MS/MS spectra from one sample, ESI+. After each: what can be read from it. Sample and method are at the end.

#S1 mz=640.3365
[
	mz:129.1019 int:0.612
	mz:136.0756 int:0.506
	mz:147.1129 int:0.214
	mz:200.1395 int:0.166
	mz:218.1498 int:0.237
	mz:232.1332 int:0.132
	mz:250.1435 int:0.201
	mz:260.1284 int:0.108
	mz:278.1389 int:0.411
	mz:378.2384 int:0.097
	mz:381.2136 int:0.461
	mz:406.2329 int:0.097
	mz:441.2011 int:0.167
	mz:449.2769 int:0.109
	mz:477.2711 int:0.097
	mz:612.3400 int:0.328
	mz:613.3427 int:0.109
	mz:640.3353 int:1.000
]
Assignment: Likely formula C33H45N5O8 ([M+H]+, ion C33H46N5O8+). Class: Peptidomimetics. RT = 11.0 min.
Possible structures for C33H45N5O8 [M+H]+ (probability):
CC(C)CC1OC(=O)C(CCCCN)NC(=O)C(C)NC(=O)C(Cc2ccc(O)cc2)NC(=O)C(Cc2ccc(O)cc2)NC1=O (in silico) (0.23)
other (0.77)
Peak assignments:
129.1019: C6H13N2O+
136.0756: C8H10NO+
147.1129: C6H15N2O2+
200.1395: C9H18N3O2+
218.1498: C9H20N3O3+
232.1332: C14H18NO2+
250.1435: C14H20NO3+
260.1284: C15H18NO3+
378.2384: C20H32N3O4+
381.2136: C18H29N4O5+
406.2329: C21H32N3O5+
441.2011: C24H29N2O6+
612.3400: C32H46N5O7+ (loss of CO)
640.3353: C33H46N5O8+ precursor

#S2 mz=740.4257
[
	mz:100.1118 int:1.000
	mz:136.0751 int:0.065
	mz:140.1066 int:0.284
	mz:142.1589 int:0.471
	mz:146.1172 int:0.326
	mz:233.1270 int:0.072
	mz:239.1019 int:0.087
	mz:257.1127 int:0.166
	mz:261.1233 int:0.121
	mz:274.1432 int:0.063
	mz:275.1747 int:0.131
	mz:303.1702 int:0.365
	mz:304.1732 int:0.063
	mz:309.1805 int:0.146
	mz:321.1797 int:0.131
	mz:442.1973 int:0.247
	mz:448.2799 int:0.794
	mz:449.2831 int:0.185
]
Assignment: Likely formula C39H57N5O9 ([M+H]+, ion C39H58N5O9+). Class: Peptidomimetics. RT = 13.8 min.
Possible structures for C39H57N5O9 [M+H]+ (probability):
CCCCCC(N)C(O)C(=O)NC(Cc1ccc(O)cc1)C(=O)N(C)C(CC(C)C)C(=O)N1CCCC1C(=O)NC(Cc1ccc(O)cc1)C(=O)OC (in silico) (0.10)
other (0.90)
Peak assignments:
100.1118: C6H14N+
136.0751: C8H10NO+
140.1066: C8H14NO+
142.1589: C9H20N+
146.1172: C7H16NO2+
233.1270: C13H17N2O2+
239.1019: C11H15N2O4+
257.1127: C11H17N2O5+
261.1233: C14H17N2O3+
274.1432: C16H20NO3+
275.1747: C16H23N2O2+
303.1702: C17H23N2O3+
309.1805: C16H25N2O4+
321.1797: C17H25N2O4+
442.1973: C23H28N3O6+
448.2799: C24H38N3O5+

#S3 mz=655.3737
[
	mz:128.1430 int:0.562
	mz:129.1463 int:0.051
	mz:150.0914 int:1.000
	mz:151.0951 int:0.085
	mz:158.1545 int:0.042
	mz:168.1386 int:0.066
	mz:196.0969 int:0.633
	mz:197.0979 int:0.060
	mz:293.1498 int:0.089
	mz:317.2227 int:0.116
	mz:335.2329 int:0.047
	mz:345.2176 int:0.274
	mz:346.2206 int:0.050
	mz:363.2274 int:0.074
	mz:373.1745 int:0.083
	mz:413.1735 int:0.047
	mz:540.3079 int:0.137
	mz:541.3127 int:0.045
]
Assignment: Likely formula C35H50N4O8 ([M+H]+, ion C35H51N4O8+). Class: Peptidomimetics. RT = 14.4 min.
Peak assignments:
128.1430: C8H18N+
150.0914: C9H12NO+
158.1545: C9H20NO+
168.1386: C10H18NO+
196.0969: C10H14NO3+
293.1498: C15H21N2O4+
317.2227: C19H29N2O2+
335.2329: C19H31N2O3+
345.2176: C20H29N2O3+
363.2274: C20H31N2O4+
373.1745: C20H25N2O5+
540.3079: C30H42N3O6+

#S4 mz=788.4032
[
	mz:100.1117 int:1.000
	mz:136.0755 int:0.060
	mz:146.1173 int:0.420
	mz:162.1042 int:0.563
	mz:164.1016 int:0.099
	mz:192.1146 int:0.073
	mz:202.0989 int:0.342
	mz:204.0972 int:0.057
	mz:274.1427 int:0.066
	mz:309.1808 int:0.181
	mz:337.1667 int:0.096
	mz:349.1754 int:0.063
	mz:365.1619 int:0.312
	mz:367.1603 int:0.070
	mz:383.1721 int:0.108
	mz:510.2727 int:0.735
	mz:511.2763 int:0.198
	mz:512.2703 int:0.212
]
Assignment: Likely formula C40H58ClN5O9 ([M+H]+, ion C40H59ClN5O9+). Class: Peptidomimetics. RT = 15.0 min.
Possible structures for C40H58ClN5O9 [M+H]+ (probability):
Microginin KR787, CC(C)CC(C(=O)N1CCCC1C(=O)NC(Cc1ccc(O)cc1)C(=O)O)N(C)C(=O)C(Cc1ccc(O)cc1)NC(=O)C(O)C(N)CCCCCCCCl (0.13)
Microginin GH787, CCC(C)C(C(=O)N1CCCC1C(=O)NC(Cc1ccc(O)cc1)C(=O)O)N(C)C(=O)C(Cc1ccc(O)cc1)NC(=O)C(O)C(N)CCCCCCCCl (0.10)
other (0.77)
Peak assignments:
100.1117: C6H14N+
136.0755: C8H10NO+
146.1173: C7H16NO2+
162.1042: C8H17ClN+
164.1016: C5H14N3O3+
192.1146: C9H19ClNO+
202.0989: C10H17ClNO+
204.0972: C7H14N3O4+

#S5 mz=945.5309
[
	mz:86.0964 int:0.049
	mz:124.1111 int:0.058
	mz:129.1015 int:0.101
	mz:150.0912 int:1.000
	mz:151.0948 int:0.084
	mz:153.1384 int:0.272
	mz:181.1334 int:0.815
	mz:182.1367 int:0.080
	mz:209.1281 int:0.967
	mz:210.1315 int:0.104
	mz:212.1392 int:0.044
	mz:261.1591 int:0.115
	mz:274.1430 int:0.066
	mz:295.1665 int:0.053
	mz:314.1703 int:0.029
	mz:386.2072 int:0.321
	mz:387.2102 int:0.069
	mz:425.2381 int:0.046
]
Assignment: The ion is C46H73N8O13+. Class: Peptidomimetics. RT = 15.2 min.
Peak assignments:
86.0964: C5H12N+
124.1111: C8H14N+
129.1015: C6H13N2O+
150.0912: C9H12NO+
153.1384: C9H17N2+
181.1334: C10H17N2O+
209.1281: C11H17N2O2+
212.1392: C10H18N3O2+
261.1591: C15H21N2O2+
274.1430: C16H20NO3+

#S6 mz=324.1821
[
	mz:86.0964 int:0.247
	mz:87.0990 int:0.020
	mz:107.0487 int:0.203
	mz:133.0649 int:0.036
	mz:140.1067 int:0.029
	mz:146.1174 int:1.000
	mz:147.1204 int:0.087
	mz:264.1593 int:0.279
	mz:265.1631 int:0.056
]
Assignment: Likely formula C17H25NO5 ([M+H]+, ion C17H26NO5+). RT = 16.2 min.
Possible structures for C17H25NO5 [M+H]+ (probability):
COC(=O)C(CC(C)C)NC(=O)C(O)CCc1ccc(O)cc1 (in silico) (0.14)
other (0.86)
Peak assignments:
86.0964: C5H12N+
107.0487: C7H7O+
146.1174: C7H16NO2+
264.1593: C15H22NO3+ (loss of C2H4O2)

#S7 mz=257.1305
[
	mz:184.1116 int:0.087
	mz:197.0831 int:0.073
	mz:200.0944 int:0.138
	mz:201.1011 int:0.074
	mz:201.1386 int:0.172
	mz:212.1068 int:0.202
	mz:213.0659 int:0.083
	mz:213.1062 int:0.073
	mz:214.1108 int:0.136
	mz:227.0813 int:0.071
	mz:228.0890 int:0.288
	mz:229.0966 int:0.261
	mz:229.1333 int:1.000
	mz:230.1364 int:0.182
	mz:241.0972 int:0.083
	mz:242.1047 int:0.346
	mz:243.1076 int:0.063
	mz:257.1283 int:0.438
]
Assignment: The ion is C15H17N2O2+. RT = 17.1 min.
Peak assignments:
184.1116: C13H14N+ (loss of C2H3NO2)
200.0944: C12H12N2O+•
201.1011: C12H13N2O+ (loss of C3H4O)
201.1386: C13H17N2+ (loss of C2O2)
212.1068: C14H14NO+ (loss of CH3NO)
213.0659: C12H9N2O2+ (loss of C3H8)
214.1108: C13H14N2O+•
227.0813: C13H11N2O2+ (loss of C2H6)
228.0890: C13H12N2O2+•
229.0966: C13H13N2O2+ (loss of C2H4)
229.1333: C14H17N2O+ (loss of CO)
241.0972: C14H13N2O2+ (loss of CH4)
242.1047: C14H14N2O2+•
257.1283: C15H17N2O2+ precursor

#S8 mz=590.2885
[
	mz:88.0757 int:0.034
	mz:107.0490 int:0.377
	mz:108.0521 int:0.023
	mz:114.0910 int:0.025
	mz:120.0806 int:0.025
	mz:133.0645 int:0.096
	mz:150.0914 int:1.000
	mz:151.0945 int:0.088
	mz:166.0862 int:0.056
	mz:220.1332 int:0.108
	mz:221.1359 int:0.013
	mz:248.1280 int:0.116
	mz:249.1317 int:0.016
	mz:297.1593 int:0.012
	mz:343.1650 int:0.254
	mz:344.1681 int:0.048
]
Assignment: Likely formula C33H39N3O7 ([M+H]+, ion C33H40N3O7+). RT = 18.2 min.
Possible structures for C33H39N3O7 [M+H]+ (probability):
CCCC(=O)NC(CCc1ccc(O)cc1)C(=O)NC(CCc1ccc(O)cc1)C(=O)NC(Cc1ccccc1)C(=O)O (in silico) (0.21)
other (0.79)
Peak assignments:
107.0490: C7H7O+
133.0645: C9H9O+
150.0914: C9H12NO+
166.0862: C9H12NO2+
220.1332: C13H18NO2+
248.1280: C14H18NO3+
343.1650: C19H23N2O4+

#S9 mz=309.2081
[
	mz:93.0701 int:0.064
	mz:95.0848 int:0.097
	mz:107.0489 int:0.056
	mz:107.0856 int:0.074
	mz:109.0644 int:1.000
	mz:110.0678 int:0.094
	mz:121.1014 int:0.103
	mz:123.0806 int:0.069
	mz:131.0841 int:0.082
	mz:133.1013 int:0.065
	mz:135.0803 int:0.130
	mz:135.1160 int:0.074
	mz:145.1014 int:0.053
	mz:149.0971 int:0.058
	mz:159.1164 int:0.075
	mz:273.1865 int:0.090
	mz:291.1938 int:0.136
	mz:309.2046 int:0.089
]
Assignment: The ion is C18H29O4+. RT = 18.9 min.
Peak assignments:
93.0701: C7H9+
95.0848: C7H11+
107.0489: C7H7O+
107.0856: C8H11+
109.0644: C7H9O+
121.1014: C9H13+
123.0806: C8H11O+
133.1013: C10H13+
135.0803: C9H11O+
135.1160: C10H15+
145.1014: C11H13+
159.1164: C12H15+
291.1938: C18H27O3+ (loss of H2O)
309.2046: C18H29O4+ precursor

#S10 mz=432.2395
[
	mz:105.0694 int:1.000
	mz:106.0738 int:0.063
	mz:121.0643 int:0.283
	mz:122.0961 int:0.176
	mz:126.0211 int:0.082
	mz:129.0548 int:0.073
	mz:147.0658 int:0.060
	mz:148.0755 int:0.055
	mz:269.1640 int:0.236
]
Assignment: Likely formula C24H30O6 ([M+NH4]+, ion C24H34NO6+). RT = 19.0 min.
Peak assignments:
105.0694: C8H9+
121.0643: C8H9O+
129.0548: C6H9O3+
147.0658: C6H11O4+

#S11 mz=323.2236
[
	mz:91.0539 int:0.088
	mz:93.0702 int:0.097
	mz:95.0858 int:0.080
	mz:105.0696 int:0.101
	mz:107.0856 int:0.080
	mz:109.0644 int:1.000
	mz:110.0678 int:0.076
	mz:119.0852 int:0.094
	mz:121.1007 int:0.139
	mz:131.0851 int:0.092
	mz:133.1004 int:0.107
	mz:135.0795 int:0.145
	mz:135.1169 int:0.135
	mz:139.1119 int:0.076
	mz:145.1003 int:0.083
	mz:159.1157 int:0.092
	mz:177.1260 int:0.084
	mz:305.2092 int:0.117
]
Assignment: The ion is C19H31O4+. RT = 20.4 min.
Peak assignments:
91.0539: C7H7+
93.0702: C7H9+
95.0858: C7H11+
105.0696: C8H9+
107.0856: C8H11+
109.0644: C7H9O+
119.0852: C9H11+
121.1007: C9H13+
131.0851: C10H11+
133.1004: C10H13+
135.0795: C9H11O+
135.1169: C10H15+
139.1119: C9H15O+
145.1003: C11H13+
159.1157: C12H15+
177.1260: C12H17O+
305.2092: C19H29O3+ (loss of H2O)

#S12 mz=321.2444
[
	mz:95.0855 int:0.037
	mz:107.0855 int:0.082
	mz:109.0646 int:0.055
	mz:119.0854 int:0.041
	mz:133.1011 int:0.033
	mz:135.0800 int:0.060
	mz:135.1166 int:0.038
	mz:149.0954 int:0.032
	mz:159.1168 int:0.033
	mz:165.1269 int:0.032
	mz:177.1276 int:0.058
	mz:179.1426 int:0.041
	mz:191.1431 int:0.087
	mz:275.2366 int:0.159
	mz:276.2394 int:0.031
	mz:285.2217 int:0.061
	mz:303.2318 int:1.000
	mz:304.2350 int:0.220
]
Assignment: Likely formula C20H32O3 ([M+H]+, ion C20H33O3+). RT = 20.7 min.
Peak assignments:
107.0855: C8H11+
109.0646: C7H9O+
119.0854: C9H11+
135.0800: C9H11O+
177.1276: C12H17O+
179.1426: C12H19O+
191.1431: C13H19O+
275.2366: C19H31O+ (loss of CH2O2)
285.2217: C20H29O+ (loss of 2 H2O)
303.2318: C20H31O2+ (loss of H2O)

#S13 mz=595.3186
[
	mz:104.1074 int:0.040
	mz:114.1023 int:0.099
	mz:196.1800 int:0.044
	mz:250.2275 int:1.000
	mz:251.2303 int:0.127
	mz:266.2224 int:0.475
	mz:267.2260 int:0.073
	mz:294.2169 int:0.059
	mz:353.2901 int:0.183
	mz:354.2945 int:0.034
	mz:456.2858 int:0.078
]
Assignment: No confident match or formula. RT = 20.9 min

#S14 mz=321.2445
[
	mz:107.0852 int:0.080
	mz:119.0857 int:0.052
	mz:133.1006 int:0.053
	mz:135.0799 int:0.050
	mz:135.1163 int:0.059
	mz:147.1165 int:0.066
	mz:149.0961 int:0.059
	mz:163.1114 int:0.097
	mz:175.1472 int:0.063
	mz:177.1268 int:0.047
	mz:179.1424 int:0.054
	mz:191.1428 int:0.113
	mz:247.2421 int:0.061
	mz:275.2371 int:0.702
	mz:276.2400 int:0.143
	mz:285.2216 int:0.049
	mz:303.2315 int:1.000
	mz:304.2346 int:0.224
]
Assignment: Likely formula C20H32O3 ([M+H]+, ion C20H33O3+). RT = 21.2 min.
Possible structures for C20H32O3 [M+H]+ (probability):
12,15-Epoxy-13,14-dimethyloctadeca-12,14,16-trienoic acid, CC=Cc1oc(CCCCCCCCCCC(=O)O)c(C)c1C (0.45)
6-Oxocativic acid, CC1=CC(=O)C2C(C)(C)CCCC2(C)C1CCC(C)CC(=O)O (0.06)
other (0.49)
Peak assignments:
107.0852: C8H11+
119.0857: C9H11+
133.1006: C10H13+
135.0799: C9H11O+
135.1163: C10H15+
147.1165: C11H15+
149.0961: C10H13O+
163.1114: C11H15O+
175.1472: C13H19+
177.1268: C12H17O+
179.1424: C12H19O+
191.1428: C13H19O+
247.2421: C18H31+ (loss of C2H2O3)
275.2371: C19H31O+ (loss of CH2O2)
285.2216: C20H29O+ (loss of 2 H2O)
303.2315: C20H31O2+ (loss of H2O)

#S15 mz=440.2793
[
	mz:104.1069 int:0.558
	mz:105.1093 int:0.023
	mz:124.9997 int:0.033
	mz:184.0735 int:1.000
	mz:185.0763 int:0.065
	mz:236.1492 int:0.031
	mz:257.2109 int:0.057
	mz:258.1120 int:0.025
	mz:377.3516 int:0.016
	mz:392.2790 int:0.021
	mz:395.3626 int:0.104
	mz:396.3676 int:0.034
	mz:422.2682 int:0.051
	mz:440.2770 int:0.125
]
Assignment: Fragments are those of a lysophosphatidylcholine. Mass fits LPC 12:0, C20H42NO7P, as [M+H]+. RT = 21.9 min.
Peak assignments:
104.1069: C5H14NO+
184.0735: C5H15NO4P+
257.2109: C15H29O3+
422.2682: C20H41NO6P+ (loss of H2O)
440.2770: C20H43NO7P+ precursor

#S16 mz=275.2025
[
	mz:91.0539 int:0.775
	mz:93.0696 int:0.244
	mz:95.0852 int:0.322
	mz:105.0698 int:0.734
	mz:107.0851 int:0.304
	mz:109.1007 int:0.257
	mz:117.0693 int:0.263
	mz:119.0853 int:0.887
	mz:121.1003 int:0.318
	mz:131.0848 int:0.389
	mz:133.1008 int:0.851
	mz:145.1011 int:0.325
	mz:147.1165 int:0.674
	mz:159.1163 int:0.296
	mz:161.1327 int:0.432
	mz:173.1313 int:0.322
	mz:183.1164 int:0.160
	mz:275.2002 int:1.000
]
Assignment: The ion is C18H27O2+. Class: Fatty Acyls. RT = 22.3 min.
Peak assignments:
91.0539: C7H7+
93.0696: C7H9+
95.0852: C7H11+
105.0698: C8H9+
107.0851: C8H11+
109.1007: C8H13+
117.0693: C9H9+
119.0853: C9H11+
121.1003: C9H13+
131.0848: C10H11+
133.1008: C10H13+
145.1011: C11H13+
147.1165: C11H15+
159.1163: C12H15+
161.1327: C12H17+
173.1313: C13H17+
275.2002: C18H27O2+ precursor

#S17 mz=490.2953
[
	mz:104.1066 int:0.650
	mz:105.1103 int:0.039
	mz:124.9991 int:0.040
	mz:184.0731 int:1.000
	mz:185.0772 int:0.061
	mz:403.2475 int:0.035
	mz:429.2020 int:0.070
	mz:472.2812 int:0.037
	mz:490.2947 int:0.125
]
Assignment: LPC 16:3, C24H44NO7P, [M+H]+; lysophosphatidylcholine by its class-specific fragments. Double-bond position and branching are not determined. RT = 22.4 min.
Peak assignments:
104.1066: C5H14NO+
184.0731: C5H15NO4P+
490.2947: C24H45NO7P+ precursor

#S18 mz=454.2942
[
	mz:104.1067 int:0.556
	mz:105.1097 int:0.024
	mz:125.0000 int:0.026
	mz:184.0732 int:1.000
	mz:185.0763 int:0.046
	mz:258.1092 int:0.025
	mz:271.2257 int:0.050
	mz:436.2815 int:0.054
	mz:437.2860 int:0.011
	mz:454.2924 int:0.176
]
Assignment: LPC 13:0, C21H44NO7P, [M+H]+; lysophosphatidylcholine by its class-specific fragments. RT = 22.5 min.
Peak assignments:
104.1067: C5H14NO+
184.0732: C5H15NO4P+
271.2257: C16H31O3+
436.2815: C21H43NO6P+ (loss of H2O)
454.2924: C21H45NO7P+ precursor

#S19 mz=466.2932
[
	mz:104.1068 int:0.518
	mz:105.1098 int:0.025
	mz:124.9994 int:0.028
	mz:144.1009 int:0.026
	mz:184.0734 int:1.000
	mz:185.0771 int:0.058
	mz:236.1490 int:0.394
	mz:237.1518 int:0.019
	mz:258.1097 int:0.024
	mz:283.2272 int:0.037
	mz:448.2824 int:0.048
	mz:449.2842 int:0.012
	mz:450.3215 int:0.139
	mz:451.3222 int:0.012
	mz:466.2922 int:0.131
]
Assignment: LPC 14:1, C22H44NO7P, [M+H]+; lysophosphatidylcholine by its class-specific fragments. RT = 22.5 min.
Peak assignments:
104.1068: C5H14NO+
184.0734: C5H15NO4P+
448.2824: C22H43NO6P+ (loss of H2O)
466.2922: C22H45NO7P+ precursor

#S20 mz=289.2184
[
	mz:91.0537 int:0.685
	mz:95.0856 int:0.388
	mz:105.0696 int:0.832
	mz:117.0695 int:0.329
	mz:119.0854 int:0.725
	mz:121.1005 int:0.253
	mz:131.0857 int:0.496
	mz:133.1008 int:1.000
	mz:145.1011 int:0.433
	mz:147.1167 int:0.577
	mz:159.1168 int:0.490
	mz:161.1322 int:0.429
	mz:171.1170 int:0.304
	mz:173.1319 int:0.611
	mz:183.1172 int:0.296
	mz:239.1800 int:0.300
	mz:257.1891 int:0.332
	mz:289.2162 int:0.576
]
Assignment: The ion is C19H29O2+. RT = 23.4 min.
Peak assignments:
91.0537: C7H7+
95.0856: C7H11+
105.0696: C8H9+
117.0695: C9H9+
119.0854: C9H11+
121.1005: C9H13+
131.0857: C10H11+
133.1008: C10H13+
145.1011: C11H13+
147.1167: C11H15+
159.1168: C12H15+
161.1322: C12H17+
171.1170: C13H15+
173.1319: C13H17+
239.1800: C18H23+ (loss of CH6O2)
257.1891: C18H25O+ (loss of CH4O)
289.2162: C19H29O2+ precursor

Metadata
Source given for the study: freshwater phytoplankton environmental sample
Acquired on: impact
Setting: eutrophic fishpond
Material: plankton net biomass from pond surface water
Method: C18 reversed-phase, ESI positive, Bruker Impact HD QTOF
Extract: 75% methanol in water
Title: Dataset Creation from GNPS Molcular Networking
